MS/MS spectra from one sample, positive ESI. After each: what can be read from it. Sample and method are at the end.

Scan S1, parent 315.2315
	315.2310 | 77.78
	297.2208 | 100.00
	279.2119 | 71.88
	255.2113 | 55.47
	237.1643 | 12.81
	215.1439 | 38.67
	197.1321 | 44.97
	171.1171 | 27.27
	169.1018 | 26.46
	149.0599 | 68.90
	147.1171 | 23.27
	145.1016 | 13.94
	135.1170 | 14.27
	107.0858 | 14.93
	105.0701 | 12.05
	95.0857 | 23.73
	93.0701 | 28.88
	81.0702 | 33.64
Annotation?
Composition C21H31O2+; not identified further. Retention time: 210 s.
Assigned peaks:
- m/z 81.0702 C6H9+
- m/z 93.0701 C7H9+
- m/z 95.0857 C7H11+
- m/z 105.0701 C8H9+
- m/z 107.0858 C8H11+
- m/z 135.1170 C10H15+
- m/z 145.1016 C11H13+
- m/z 147.1171 C11H15+
- m/z 149.0599 C9H9O2+
- m/z 169.1018 C13H13+
- m/z 171.1171 C13H15+
- m/z 197.1321 C15H17+
- m/z 215.1439 C15H19O+
- m/z 237.1643 C18H21+
- m/z 255.2113 C19H27+
- m/z 279.2119 C21H27+
- m/z 297.2208 C21H29O+
- m/z 315.2310 precursor
Possible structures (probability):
- 17alpha-hydroxypregnenolone, CC(=O)C1(O)CCC2C3CC=C4CC(O)CCC4(C)C3CCC21C as [M+H-H2O]+: 27%
- 16-Dehydropregnenolone, CC(=O)C1=CCC2C3CC=C4CC(O)CCC4(C)C3CCC12C as [M+H]+: 21%
- CC(=O)C1CCC2C3CC=C4CC(O)CCC4(C)C3CC(O)C12C as [M+H-H2O]+: 7%
- CC(=O)C1=CCC2C3C(O)CC4CC(O)CCC4(C)C3CCC12C as [M+H-H2O]+: 6%
- 16alpha-hydroxypregnenolone, CC(=O)C1C(O)CC2C3CC=C4CC(O)CCC4(C)C3CCC21C as [M+H-H2O]+: 5%
- not listed: 34%

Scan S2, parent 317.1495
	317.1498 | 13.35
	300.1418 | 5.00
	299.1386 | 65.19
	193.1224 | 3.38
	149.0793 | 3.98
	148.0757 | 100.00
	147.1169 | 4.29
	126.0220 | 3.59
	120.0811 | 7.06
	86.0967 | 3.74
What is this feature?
Tentative composition C17H21N2O4+. Retention time: 195 s.
Assigned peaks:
- m/z 120.0811 C8H10N+
- m/z 147.1169 C11H15+
- m/z 148.0757 C9H10NO+
- m/z 299.1386 C17H19N2O3+
- m/z 317.1498 precursor

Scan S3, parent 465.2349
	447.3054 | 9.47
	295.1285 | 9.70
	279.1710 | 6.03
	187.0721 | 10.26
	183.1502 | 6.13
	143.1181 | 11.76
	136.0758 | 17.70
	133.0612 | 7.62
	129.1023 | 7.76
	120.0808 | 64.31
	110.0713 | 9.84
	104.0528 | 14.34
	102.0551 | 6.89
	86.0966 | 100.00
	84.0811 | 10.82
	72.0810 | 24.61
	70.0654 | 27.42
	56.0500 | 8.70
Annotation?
Ion C22H33N4O7+, likely [M+H]+ of C22H32N4O7; structure open. Likely class: Polypeptides. Retention time: 174 s.
Assigned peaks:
- m/z 56.0500 C3H6N+
- m/z 70.0654 C4H8N+
- m/z 72.0810 C4H10N+
- m/z 84.0811 C5H10N+
- m/z 86.0966 C5H12N+
- m/z 102.0551 C4H8NO2+
- m/z 110.0713 C5H8N3+
- m/z 120.0808 C8H10N+
- m/z 129.1023 C6H13N2O+
- m/z 133.0612 C4H9N2O3+
- m/z 136.0758 C8H10NO+
- m/z 143.1181 C7H15N2O+
- m/z 183.1502 C10H19N2O+
- m/z 187.0721 C7H11N2O4+
- m/z 279.1710 C15H23N2O3+
- m/z 295.1285 C14H19N2O5+
Possible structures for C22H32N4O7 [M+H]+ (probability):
- CC(C)CC(NC(=O)CN)C(=O)NC(Cc1ccccc1)C(=O)NC(CCC(=O)O)C(=O)O (in silico): 16%
- CCC(C)C(NC(=O)CN)C(=O)NC(Cc1ccccc1)C(=O)NC(CCC(=O)O)C(=O)O (in silico): 4%
- not listed: 80%

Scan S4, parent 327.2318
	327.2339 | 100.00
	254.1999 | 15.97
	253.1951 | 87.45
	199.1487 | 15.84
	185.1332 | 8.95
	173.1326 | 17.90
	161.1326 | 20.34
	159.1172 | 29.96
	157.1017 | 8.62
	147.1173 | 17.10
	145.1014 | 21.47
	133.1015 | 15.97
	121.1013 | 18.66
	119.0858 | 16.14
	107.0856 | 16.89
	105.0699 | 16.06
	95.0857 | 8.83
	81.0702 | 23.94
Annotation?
Composition C22H31O2+; not identified further. Retention time: 239 s.
Assigned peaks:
- m/z 81.0702 C6H9+
- m/z 95.0857 C7H11+
- m/z 105.0699 C8H9+
- m/z 107.0856 C8H11+
- m/z 119.0858 C9H11+
- m/z 121.1013 C9H13+
- m/z 133.1015 C10H13+
- m/z 145.1014 C11H13+
- m/z 147.1173 C11H15+
- m/z 157.1017 C12H13+
- m/z 159.1172 C12H15+
- m/z 161.1326 C12H17+
- m/z 173.1326 C13H17+
- m/z 185.1332 C14H17+
- m/z 199.1487 C15H19+
- m/z 253.1951 C19H25+
- m/z 327.2339 precursor

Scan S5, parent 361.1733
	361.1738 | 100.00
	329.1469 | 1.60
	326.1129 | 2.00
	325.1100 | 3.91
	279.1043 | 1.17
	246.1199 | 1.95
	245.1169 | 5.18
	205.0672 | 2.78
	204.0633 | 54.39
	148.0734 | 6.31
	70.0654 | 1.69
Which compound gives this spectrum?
Composition C17H26N2NaO5+; not identified further. This ion alone may not settle the call. Retention time: 202 s.
Assigned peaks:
- m/z 148.0734 C7H11NNaO+
- m/z 204.0633 C9H11NNaO3+
- m/z 245.1169 C15H17O3+
- m/z 361.1738 precursor

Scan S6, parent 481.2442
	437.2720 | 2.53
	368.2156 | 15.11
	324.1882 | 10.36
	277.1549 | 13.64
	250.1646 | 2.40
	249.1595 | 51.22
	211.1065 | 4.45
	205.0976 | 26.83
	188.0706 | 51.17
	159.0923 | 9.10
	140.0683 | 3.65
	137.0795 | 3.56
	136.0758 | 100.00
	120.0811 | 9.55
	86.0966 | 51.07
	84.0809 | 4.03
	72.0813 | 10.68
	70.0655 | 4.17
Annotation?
Ion C26H33N4O5+, likely [M+H]+ of C26H32N4O5; structure open. Likely class: Polypeptides. Retention time: 202 s.
Assigned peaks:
- m/z 70.0655 C4H8N+
- m/z 72.0813 C4H10N+
- m/z 84.0809 C5H10N+
- m/z 86.0966 C5H12N+
- m/z 120.0811 C8H10N+
- m/z 136.0758 C8H10NO+
- m/z 159.0923 C10H11N2+
- m/z 188.0706 C11H10NO2+
- m/z 205.0976 C11H13N2O2+
- m/z 249.1595 C14H21N2O2+
- m/z 277.1549 C15H21N2O3+
Possible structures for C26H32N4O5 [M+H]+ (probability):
- CCC(C)C(NC(=O)C(N)Cc1ccc(O)cc1)C(=O)NC(Cc1c[nH]c2ccccc12)C(=O)O: 49%
- CC(C)CC(NC(=O)C(N)Cc1ccc(O)cc1)C(=O)NC(Cc1c[nH]c2ccccc12)C(=O)O: 6%
- not listed: 45%

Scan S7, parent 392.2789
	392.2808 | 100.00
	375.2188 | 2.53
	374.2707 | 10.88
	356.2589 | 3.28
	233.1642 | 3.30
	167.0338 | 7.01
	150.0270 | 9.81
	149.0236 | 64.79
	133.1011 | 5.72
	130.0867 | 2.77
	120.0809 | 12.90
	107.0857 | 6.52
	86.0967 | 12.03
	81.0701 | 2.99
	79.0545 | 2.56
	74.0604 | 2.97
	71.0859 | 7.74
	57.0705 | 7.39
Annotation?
Composition C23H38NO4+; not identified further. Retention time: 220 s.
Assigned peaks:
- m/z 57.0705 C4H9+
- m/z 71.0859 C5H11+
- m/z 74.0604 C3H8NO+
- m/z 81.0701 C6H9+
- m/z 86.0967 C5H12N+
- m/z 107.0857 C8H11+
- m/z 120.0809 C8H10N+
- m/z 130.0867 C6H12NO2+
- m/z 133.1011 C10H13+
- m/z 149.0236 C8H5O3+
- m/z 167.0338 C8H7O4+
- m/z 356.2589 C23H34NO2+
- m/z 374.2707 C23H36NO3+
- m/z 392.2808 precursor

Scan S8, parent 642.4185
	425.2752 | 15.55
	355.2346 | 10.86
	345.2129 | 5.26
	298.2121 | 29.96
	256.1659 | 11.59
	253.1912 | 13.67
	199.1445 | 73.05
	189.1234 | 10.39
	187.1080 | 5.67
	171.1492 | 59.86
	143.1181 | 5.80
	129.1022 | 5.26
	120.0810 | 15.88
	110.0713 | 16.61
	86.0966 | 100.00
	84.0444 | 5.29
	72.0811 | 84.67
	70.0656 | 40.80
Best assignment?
Ion C30H56N7O8+, likely [M+H]+ of C30H55N7O8; structure open. Likely class: Polypeptides. Retention time: 187 s.
Assigned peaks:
- m/z 70.0656 C4H8N+
- m/z 72.0811 C4H10N+
- m/z 84.0444 C4H6NO+
- m/z 86.0966 C5H12N+
- m/z 110.0713 C5H8N3+
- m/z 120.0810 C8H10N+
- m/z 129.1022 C6H13N2O+
- m/z 143.1181 C7H15N2O+
- m/z 171.1492 C9H19N2O+
- m/z 187.1080 C8H15N2O3+
- m/z 189.1234 C8H17N2O3+
- m/z 199.1445 C10H19N2O2+
- m/z 253.1912 C14H25N2O2+
- m/z 256.1659 C12H22N3O3+
- m/z 298.2121 C15H28N3O3+
- m/z 345.2129 C15H29N4O5+
- m/z 355.2346 C17H31N4O4+
- m/z 425.2752 C21H37N4O5+

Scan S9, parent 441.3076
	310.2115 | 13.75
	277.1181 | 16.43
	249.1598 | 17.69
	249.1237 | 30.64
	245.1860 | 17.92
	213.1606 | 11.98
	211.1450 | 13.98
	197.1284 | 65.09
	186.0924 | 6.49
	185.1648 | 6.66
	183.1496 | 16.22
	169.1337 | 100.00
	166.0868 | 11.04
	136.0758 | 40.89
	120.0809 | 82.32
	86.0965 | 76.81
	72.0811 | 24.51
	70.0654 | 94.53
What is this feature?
Ion C22H41N4O5+, likely [M+H]+ of C22H40N4O5; structure open. Retention time: 191 s.
Assigned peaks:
- m/z 70.0654 C4H8N+
- m/z 72.0811 C4H10N+
- m/z 86.0965 C5H12N+
- m/z 120.0809 C8H10N+
- m/z 136.0758 C8H10NO+
- m/z 166.0868 C9H12NO2+
- m/z 169.1337 C9H17N2O+
- m/z 183.1496 C10H19N2O+
- m/z 185.1648 C10H21N2O+
- m/z 186.0924 C12H12NO+
- m/z 197.1284 C10H17N2O2+
- m/z 211.1450 C11H19N2O2+
- m/z 213.1606 C11H21N2O2+
- m/z 245.1860 C12H25N2O3+
- m/z 249.1598 C14H21N2O2+
- m/z 310.2115 C16H28N3O3+

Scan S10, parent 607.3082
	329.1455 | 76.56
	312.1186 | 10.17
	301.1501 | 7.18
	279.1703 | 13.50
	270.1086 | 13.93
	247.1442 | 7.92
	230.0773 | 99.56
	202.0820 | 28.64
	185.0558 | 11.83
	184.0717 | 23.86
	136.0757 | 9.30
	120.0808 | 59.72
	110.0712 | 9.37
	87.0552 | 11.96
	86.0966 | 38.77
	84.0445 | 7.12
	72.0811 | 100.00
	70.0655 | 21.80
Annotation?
Ion C28H43N6O9+, likely [M+H]+ of C28H42N6O9; structure open. Retention time: 190 s.
Assigned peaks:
- m/z 70.0655 C4H8N+
- m/z 72.0811 C4H10N+
- m/z 84.0445 C4H6NO+
- m/z 86.0966 C5H12N+
- m/z 87.0552 C3H7N2O+
- m/z 110.0712 C5H8N3+
- m/z 120.0808 C8H10N+
- m/z 136.0757 C8H10NO+
- m/z 184.0717 C7H10N3O3+
- m/z 185.0558 C7H9N2O4+
- m/z 202.0820 C7H12N3O4+
- m/z 230.0773 C8H12N3O5+
- m/z 247.1442 C14H19N2O2+
- m/z 270.1086 C11H16N3O5+
- m/z 279.1703 C15H23N2O3+
- m/z 312.1186 C13H18N3O6+
- m/z 329.1455 C13H21N4O6+

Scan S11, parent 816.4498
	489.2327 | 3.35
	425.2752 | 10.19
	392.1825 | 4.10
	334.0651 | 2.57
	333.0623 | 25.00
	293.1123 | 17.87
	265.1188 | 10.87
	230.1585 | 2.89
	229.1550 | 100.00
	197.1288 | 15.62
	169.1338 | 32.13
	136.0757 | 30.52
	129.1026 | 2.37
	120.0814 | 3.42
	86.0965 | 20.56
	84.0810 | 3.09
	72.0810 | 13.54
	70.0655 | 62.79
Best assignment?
Ion C40H62N7O11+, likely [M+H]+ of C40H61N7O11; structure open. Likely class: Carboxylic acids and derivatives. Retention time: 212 s.
Assigned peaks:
- m/z 70.0655 C4H8N+
- m/z 72.0810 C4H10N+
- m/z 86.0965 C5H12N+
- m/z 136.0757 C8H10NO+
- m/z 169.1338 C9H17N2O+
- m/z 197.1288 C10H17N2O2+
- m/z 229.1550 C11H21N2O3+

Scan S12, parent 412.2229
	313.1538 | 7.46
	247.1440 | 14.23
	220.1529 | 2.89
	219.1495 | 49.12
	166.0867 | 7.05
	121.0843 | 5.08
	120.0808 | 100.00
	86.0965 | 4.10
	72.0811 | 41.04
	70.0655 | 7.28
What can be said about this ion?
Ion C23H30N3O4+, likely [M+H]+ of C23H29N3O4; structure open. Retention time: 198 s.
Assigned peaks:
- m/z 70.0655 C4H8N+
- m/z 72.0811 C4H10N+
- m/z 86.0965 C5H12N+
- m/z 120.0808 C8H10N+
- m/z 166.0867 C9H12NO2+
- m/z 219.1495 C13H19N2O+
- m/z 247.1440 C14H19N2O2+
- m/z 313.1538 C18H21N2O3+
Possible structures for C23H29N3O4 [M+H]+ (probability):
- Val-Phe-Phe, CC(C)C(N)C(=O)NC(Cc1ccccc1)C(=O)NC(Cc1ccccc1)C(=O)O: 30%
- Phe-Val-Phe, CC(C)C(NC(=O)C(N)Cc1ccccc1)C(=O)NC(Cc1ccccc1)C(=O)O: 4%
- not listed: 66%

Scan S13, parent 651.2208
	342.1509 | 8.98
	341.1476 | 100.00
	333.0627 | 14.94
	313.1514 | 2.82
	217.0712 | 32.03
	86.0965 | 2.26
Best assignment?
Unknown. Retention time: 215 s.

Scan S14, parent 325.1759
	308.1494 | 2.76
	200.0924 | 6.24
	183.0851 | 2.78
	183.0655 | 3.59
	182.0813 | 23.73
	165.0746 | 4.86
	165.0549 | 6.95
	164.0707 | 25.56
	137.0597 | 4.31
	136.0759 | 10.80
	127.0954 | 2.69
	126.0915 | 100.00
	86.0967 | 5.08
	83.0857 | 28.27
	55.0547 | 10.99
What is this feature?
Tentative composition C16H25N2O5+. Retention time: 172 s.
Assigned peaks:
- m/z 55.0547 C4H7+
- m/z 83.0857 C6H11+
- m/z 86.0967 C5H12N+
- m/z 126.0915 C7H12NO+
- m/z 136.0759 C8H10NO+
- m/z 137.0597 C8H9O2+
- m/z 164.0707 C9H10NO2+
- m/z 165.0549 C9H9O3+
- m/z 182.0813 C9H12NO3+
- m/z 200.0924 C9H14NO4+

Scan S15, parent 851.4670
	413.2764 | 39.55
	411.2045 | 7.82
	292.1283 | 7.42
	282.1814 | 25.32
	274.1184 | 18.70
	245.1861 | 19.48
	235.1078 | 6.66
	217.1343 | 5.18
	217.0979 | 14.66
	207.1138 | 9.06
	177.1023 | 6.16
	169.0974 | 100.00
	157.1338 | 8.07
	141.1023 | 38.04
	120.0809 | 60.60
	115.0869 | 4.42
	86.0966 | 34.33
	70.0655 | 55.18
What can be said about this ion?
Composition C43H63N8O10+; not identified further. Retention time: 241 s.
Assigned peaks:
- m/z 70.0655 C4H8N+
- m/z 86.0966 C5H12N+
- m/z 115.0869 C5H11N2O+
- m/z 120.0809 C8H10N+
- m/z 141.1023 C7H13N2O+
- m/z 157.1338 C8H17N2O+
- m/z 169.0974 C8H13N2O2+
- m/z 177.1023 C10H13N2O+
- m/z 207.1138 C11H15N2O2+
- m/z 217.0979 C12H13N2O2+
- m/z 217.1343 C13H17N2O+
- m/z 235.1078 C12H15N2O3+
- m/z 245.1861 C12H25N2O3+
- m/z 274.1184 C14H16N3O3+
- m/z 282.1814 C14H24N3O3+

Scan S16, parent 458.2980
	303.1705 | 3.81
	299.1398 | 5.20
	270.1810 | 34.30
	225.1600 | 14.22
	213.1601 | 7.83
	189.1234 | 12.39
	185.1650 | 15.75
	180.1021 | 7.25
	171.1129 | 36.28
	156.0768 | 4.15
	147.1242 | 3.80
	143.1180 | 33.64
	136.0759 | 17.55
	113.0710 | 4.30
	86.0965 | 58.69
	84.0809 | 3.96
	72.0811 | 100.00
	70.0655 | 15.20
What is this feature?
Ion C21H40N5O6+, likely [M+H]+ of C21H39N5O6; structure open. Likely class: Polypeptides. Retention time: 174 s.
Assigned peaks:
- m/z 70.0655 C4H8N+
- m/z 72.0811 C4H10N+
- m/z 86.0965 C5H12N+
- m/z 113.0710 C5H9N2O+
- m/z 136.0759 C8H10NO+
- m/z 143.1180 C7H15N2O+
- m/z 156.0768 C6H10N3O2+
- m/z 171.1129 C8H15N2O2+
- m/z 180.1021 C10H14NO2+
- m/z 185.1650 C10H21N2O+
- m/z 189.1234 C8H17N2O3+
- m/z 213.1601 C11H21N2O2+
- m/z 225.1600 C12H21N2O2+
- m/z 270.1810 C13H24N3O3+

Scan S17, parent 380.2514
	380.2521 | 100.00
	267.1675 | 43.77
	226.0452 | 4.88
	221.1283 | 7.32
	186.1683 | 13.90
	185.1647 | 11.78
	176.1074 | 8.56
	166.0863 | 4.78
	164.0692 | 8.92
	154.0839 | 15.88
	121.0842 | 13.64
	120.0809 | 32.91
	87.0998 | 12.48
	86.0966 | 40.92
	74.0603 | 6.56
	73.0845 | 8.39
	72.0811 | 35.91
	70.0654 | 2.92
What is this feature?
Ion C18H35N3NaO4+, likely [M+Na]+ of C18H35N3O4; structure open. Retention time: 187 s.
Assigned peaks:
- m/z 70.0654 C4H8N+
- m/z 72.0811 C4H10N+
- m/z 74.0603 C3H8NO+
- m/z 86.0966 C5H12N+
- m/z 120.0809 C8H10N+
- m/z 154.0839 C6H13NNaO2+
- m/z 164.0692 C7H11NNaO2+
- m/z 166.0863 C9H12NO2+
- m/z 176.1074 C11H14NO+
- m/z 185.1647 C10H21N2O+
- m/z 267.1675 C12H24N2NaO3+
- m/z 380.2521 precursor

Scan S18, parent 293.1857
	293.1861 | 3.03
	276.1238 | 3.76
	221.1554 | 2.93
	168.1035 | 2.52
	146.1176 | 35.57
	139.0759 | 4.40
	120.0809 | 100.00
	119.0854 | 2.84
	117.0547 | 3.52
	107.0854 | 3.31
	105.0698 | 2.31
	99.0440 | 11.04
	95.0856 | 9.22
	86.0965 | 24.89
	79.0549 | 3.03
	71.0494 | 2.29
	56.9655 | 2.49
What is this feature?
Ion C16H25N2O3+, likely [M+H]+ of C16H24N2O3; structure open. Likely class: Carboxylic acids and derivatives. Retention time: 201 s.
Assigned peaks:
- m/z 86.0965 C5H12N+
- m/z 95.0856 C7H11+
- m/z 99.0440 C5H7O2+
- m/z 120.0809 C8H10N+
- m/z 139.0759 C8H11O2+
- m/z 146.1176 C7H16NO2+
- m/z 293.1861 precursor
Possible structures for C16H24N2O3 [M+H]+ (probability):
- COC(=O)C(CC(C)C)NC(=O)C(N)Cc1ccccc1: 46%
- COC(=O)C(Cc1ccccc1)NC(=O)C(N)CC(C)C: 7%
- CCC(C)C(NC(=O)C(N)Cc1ccccc1)C(=O)OC (in silico): 3%
- not listed: 44%

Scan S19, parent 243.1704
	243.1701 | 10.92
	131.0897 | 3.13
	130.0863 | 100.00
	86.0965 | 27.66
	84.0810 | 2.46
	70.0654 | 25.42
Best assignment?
Ion C12H23N2O3+, likely [M+H]+ of C12H22N2O3; structure open. Likely class: Carboxylic acids and derivatives. Retention time: 144 s.
Assigned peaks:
- m/z 70.0654 C4H8N+
- m/z 86.0965 C5H12N+
- m/z 130.0863 C6H12NO2+
- m/z 243.1701 precursor

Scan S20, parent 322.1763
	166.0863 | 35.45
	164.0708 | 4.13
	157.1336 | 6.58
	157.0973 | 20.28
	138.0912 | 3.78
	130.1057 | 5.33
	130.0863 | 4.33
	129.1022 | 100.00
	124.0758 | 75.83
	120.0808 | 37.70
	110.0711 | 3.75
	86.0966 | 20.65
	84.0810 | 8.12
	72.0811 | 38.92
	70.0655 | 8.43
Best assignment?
Ion C16H24N3O4+, likely [M+H]+ of C16H23N3O4; structure open. Retention time: 149 s.
Assigned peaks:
- m/z 70.0655 C4H8N+
- m/z 72.0811 C4H10N+
- m/z 84.0810 C5H10N+
- m/z 86.0966 C5H12N+
- m/z 120.0808 C8H10N+
- m/z 124.0758 C7H10NO+
- m/z 129.1022 C6H13N2O+
- m/z 130.0863 C6H12NO2+
- m/z 157.0973 C7H13N2O2+
- m/z 157.1336 C8H17N2O+
- m/z 164.0708 C9H10NO2+
- m/z 166.0863 C9H12NO2+

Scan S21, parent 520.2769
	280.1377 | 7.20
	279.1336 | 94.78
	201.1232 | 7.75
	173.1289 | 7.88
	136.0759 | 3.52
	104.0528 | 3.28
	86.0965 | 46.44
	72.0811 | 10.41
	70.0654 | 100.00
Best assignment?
Composition C25H38N5O7+; not identified further. Retention time: 162 s.
Assigned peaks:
- m/z 70.0654 C4H8N+
- m/z 72.0811 C4H10N+
- m/z 86.0965 C5H12N+
- m/z 173.1289 C8H17N2O2+
- m/z 201.1232 C9H17N2O3+
- m/z 279.1336 C14H19N2O4+

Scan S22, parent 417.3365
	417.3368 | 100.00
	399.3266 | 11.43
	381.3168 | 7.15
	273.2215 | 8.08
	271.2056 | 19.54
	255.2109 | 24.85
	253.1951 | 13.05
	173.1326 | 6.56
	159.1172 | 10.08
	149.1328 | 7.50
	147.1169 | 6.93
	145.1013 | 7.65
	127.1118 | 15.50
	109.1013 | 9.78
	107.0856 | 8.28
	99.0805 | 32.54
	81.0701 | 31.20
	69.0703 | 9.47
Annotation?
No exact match. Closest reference: 24-oxocholesterol (LMST01010133), CC(C)C(=O)CCC(C)C1CCC2C3CC=C4CC(O)CCC4(C)C3CCC12C ([M+H]+ 401.3414), shifted by +15.9949 (+O). Likely C27H44O3, observed as [M+H]+. The link is tentative. Retention time: 243 s.
Assigned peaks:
- m/z 69.0703 C5H9+
- m/z 81.0701 C6H9+
- m/z 107.0856 C8H11+
- m/z 109.1013 C8H13+
- m/z 127.1118 C8H15O+
- m/z 145.1013 C11H13+
- m/z 147.1169 C11H15+
- m/z 149.1328 C11H17+
- m/z 159.1172 C12H15+
- m/z 173.1326 C13H17+
- m/z 255.2109 C19H27+
- m/z 271.2056 C19H27O+
- m/z 273.2215 C19H29O+
- m/z 381.3168 C27H41O+
- m/z 399.3266 C27H43O2+
- m/z 417.3368 precursor

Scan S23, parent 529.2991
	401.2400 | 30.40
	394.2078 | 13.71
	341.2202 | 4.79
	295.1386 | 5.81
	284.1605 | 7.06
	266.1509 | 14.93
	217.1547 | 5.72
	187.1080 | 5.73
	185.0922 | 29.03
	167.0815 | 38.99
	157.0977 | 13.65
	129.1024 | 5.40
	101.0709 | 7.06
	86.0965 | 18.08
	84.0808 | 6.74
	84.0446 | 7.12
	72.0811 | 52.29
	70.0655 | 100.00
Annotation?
Ion C23H41N6O8+, likely [M+H]+ of C23H40N6O8; structure open. Retention time: 138 s.
Assigned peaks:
- m/z 70.0655 C4H8N+
- m/z 72.0811 C4H10N+
- m/z 84.0446 C4H6NO+
- m/z 84.0808 C5H10N+
- m/z 86.0965 C5H12N+
- m/z 101.0709 C4H9N2O+
- m/z 129.1024 C6H13N2O+
- m/z 157.0977 C7H13N2O2+
- m/z 167.0815 C8H11N2O2+
- m/z 185.0922 C8H13N2O3+
- m/z 187.1080 C8H15N2O3+
- m/z 217.1547 C10H21N2O3+
- m/z 266.1509 C13H20N3O3+
- m/z 284.1605 C13H22N3O4+
- m/z 295.1386 C12H23O8+
- m/z 394.2078 C18H28N5O5+
- m/z 401.2400 C18H33N4O6+

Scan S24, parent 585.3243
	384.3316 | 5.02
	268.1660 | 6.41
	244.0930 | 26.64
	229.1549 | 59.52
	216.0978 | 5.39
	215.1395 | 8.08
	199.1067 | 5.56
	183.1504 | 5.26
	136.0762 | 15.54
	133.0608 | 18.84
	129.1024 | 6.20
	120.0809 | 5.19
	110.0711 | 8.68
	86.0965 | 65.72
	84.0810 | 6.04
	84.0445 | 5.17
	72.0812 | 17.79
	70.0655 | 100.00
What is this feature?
Ion C26H45N6O9+, likely [M+H]+ of C26H44N6O9; structure open. Likely class: Polypeptides. Retention time: 175 s.
Assigned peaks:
- m/z 70.0655 C4H8N+
- m/z 72.0812 C4H10N+
- m/z 84.0445 C4H6NO+
- m/z 84.0810 C5H10N+
- m/z 86.0965 C5H12N+
- m/z 110.0711 C5H8N3+
- m/z 120.0809 C8H10N+
- m/z 129.1024 C6H13N2O+
- m/z 133.0608 C4H9N2O3+
- m/z 136.0762 C8H10NO+
- m/z 215.1395 C10H19N2O3+
- m/z 216.0978 C8H14N3O4+
- m/z 229.1549 C11H21N2O3+
- m/z 244.0930 C9H14N3O5+
- m/z 268.1660 C13H22N3O3+

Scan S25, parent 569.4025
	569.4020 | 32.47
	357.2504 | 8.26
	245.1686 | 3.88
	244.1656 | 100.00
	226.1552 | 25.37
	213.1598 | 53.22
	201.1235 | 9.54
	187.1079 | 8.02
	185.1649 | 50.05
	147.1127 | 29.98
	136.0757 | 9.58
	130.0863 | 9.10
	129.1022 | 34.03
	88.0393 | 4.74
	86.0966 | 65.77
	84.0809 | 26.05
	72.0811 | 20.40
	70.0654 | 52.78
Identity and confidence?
Ion C28H53N6O6+, likely [M+H]+ of C28H52N6O6; structure open. Likely class: Polypeptides. Retention time: 146 s.
Assigned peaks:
- m/z 70.0654 C4H8N+
- m/z 72.0811 C4H10N+
- m/z 84.0809 C5H10N+
- m/z 86.0966 C5H12N+
- m/z 88.0393 C3H6NO2+
- m/z 129.1022 C6H13N2O+
- m/z 130.0863 C6H12NO2+
- m/z 136.0757 C8H10NO+
- m/z 147.1127 C6H15N2O2+
- m/z 185.1649 C10H21N2O+
- m/z 187.1079 C8H15N2O3+
- m/z 201.1235 C9H17N2O3+
- m/z 213.1598 C11H21N2O2+
- m/z 226.1552 C11H20N3O2+
- m/z 244.1656 C11H22N3O3+
- m/z 357.2504 C17H33N4O4+
- m/z 569.4020 precursor

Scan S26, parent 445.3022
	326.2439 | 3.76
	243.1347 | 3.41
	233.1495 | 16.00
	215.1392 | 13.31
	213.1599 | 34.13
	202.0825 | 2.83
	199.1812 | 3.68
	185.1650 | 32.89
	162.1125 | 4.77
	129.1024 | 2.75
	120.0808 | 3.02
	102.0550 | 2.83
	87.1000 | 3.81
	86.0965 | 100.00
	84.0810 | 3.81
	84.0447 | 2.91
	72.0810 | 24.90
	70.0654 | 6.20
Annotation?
Ion C21H41N4O6+, likely [M+H]+ of C21H40N4O6; structure open. Retention time: 156 s.
Assigned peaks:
- m/z 70.0654 C4H8N+
- m/z 72.0810 C4H10N+
- m/z 86.0965 C5H12N+
- m/z 162.1125 C7H16NO3+
- m/z 185.1650 C10H21N2O+
- m/z 213.1599 C11H21N2O2+
- m/z 215.1392 C10H19N2O3+
- m/z 233.1495 C10H21N2O4+

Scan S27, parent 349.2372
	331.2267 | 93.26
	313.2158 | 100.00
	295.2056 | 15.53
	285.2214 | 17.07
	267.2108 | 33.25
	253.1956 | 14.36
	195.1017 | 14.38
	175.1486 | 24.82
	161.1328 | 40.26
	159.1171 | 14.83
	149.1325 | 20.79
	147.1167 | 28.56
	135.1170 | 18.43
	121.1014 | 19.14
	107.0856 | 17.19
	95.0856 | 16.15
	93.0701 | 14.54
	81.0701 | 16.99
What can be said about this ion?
Level 3: related to the [M+H-H2O]+ ion of aphidicolin, CC1(CO)C(O)CCC2(C)C1CCC1CC3CC12CCC3(O)CO, with +CO (+27.9949 Da). Ion formula C21H33O4+. The scaffold is a hypothesis. Retention time: 253 s.
Assigned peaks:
- m/z 81.0701 C6H9+
- m/z 93.0701 C7H9+
- m/z 95.0856 C7H11+
- m/z 107.0856 C8H11+
- m/z 121.1014 C9H13+
- m/z 135.1170 C10H15+
- m/z 147.1167 C11H15+
- m/z 149.1325 C11H17+
- m/z 159.1171 C12H15+
- m/z 161.1328 C12H17+
- m/z 175.1486 C13H19+
- m/z 267.2108 C20H27+
- m/z 285.2214 C20H29O+
- m/z 295.2056 C21H27O+
- m/z 313.2158 C21H29O2+
- m/z 331.2267 C21H31O3+

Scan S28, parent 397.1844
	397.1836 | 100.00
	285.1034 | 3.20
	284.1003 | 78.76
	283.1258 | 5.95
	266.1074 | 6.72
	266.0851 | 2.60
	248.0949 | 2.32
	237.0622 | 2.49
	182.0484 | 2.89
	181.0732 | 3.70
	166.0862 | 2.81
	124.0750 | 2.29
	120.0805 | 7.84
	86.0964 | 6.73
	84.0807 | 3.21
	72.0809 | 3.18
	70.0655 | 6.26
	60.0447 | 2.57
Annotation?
Ion C19H26N4NaO4+, likely [M+Na]+ of C19H26N4O4; structure open. Retention time: 190 s.
Assigned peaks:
- m/z 70.0655 C4H8N+
- m/z 72.0809 C4H10N+
- m/z 84.0807 C5H10N+
- m/z 86.0964 C5H12N+
- m/z 120.0805 C8H10N+
- m/z 181.0732 C10H10N2Na+
- m/z 284.1003 C13H15N3NaO3+
- m/z 397.1836 precursor

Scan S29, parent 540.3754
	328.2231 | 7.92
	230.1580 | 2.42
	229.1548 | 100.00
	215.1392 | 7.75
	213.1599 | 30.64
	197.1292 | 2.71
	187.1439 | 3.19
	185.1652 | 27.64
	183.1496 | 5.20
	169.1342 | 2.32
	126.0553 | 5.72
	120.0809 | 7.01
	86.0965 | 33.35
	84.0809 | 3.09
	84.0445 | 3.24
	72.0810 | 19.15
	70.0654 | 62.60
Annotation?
Ion C27H50N5O6+, likely [M+H]+ of C27H49N5O6; structure open. Retention time: 204 s.
Assigned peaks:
- m/z 70.0654 C4H8N+
- m/z 72.0810 C4H10N+
- m/z 86.0965 C5H12N+
- m/z 120.0809 C8H10N+
- m/z 126.0553 C6H8NO2+
- m/z 183.1496 C10H19N2O+
- m/z 185.1652 C10H21N2O+
- m/z 213.1599 C11H21N2O2+
- m/z 215.1392 C10H19N2O3+
- m/z 229.1548 C11H21N2O3+
- m/z 328.2231 C16H30N3O4+
